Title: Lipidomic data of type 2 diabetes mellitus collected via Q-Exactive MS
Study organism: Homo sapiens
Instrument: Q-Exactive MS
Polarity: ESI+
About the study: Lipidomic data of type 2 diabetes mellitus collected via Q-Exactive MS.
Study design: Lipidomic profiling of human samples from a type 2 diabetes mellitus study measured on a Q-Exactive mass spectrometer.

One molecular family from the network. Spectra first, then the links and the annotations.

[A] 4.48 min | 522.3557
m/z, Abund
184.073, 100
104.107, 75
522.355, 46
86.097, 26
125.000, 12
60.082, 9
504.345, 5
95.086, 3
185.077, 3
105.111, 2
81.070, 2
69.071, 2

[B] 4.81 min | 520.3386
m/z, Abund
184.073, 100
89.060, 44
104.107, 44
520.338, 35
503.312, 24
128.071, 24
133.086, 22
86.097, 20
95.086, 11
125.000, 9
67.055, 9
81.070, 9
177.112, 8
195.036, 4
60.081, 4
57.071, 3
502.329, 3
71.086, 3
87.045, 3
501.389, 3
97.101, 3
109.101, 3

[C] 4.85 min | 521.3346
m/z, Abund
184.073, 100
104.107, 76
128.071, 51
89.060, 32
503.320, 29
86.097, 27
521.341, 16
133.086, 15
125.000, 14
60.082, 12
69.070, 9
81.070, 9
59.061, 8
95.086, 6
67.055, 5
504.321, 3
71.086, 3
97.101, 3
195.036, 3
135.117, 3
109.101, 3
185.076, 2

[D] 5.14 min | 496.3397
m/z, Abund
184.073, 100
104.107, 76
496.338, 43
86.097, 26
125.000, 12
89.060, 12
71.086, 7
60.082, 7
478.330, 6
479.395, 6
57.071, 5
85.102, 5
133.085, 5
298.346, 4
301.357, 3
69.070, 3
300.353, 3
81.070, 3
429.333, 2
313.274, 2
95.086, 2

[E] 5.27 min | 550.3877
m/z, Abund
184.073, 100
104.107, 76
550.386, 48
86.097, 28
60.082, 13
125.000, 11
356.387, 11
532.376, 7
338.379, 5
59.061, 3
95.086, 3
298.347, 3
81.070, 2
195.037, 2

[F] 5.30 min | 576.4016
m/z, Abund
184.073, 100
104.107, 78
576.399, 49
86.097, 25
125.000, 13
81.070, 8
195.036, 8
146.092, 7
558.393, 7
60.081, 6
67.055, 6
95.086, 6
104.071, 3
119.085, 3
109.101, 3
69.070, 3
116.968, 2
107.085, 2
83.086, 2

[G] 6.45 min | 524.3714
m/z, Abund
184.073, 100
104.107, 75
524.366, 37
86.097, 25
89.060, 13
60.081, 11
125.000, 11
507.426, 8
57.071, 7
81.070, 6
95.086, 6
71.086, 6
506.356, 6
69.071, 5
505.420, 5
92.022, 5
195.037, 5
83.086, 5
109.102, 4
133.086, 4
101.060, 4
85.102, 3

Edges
F vs A: delta m/z 54.046, +C4H6
E vs A: delta m/z 28.032, +C2H4
A vs D: delta m/z 26.016, +C2H2
G vs A: delta m/z 2.016, +H2
B vs D: delta m/z 23.999, +C2
C vs B: delta m/z 0.996, +N -CH

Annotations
A: LPC 18:1, C26H52NO7P, [M+H]+; lysophosphatidylcholine by its class-specific fragments.
F: lysophosphatidylcholine; LPC 22:2; C30H58NO7P; [M+H]+.
E: LPC 20:1, C28H56NO7P, [M+H]+; lysophosphatidylcholine by its class-specific fragments.
D: lysophosphatidylcholine; LPC 16:0; C24H50NO7P; [M+H]+.
G: [M+H]+ of LPC 18:0, C26H54NO7P (rule-based lipid annotation).
B: lysophosphatidylcholine; LPC 18:2; C26H50NO7P; [M+H]+. The chain is known only by its carbons and double bonds.
C: Formula C25H49N2O7P ([M+H]+), rings plus double bonds: 3. No structure assigned.
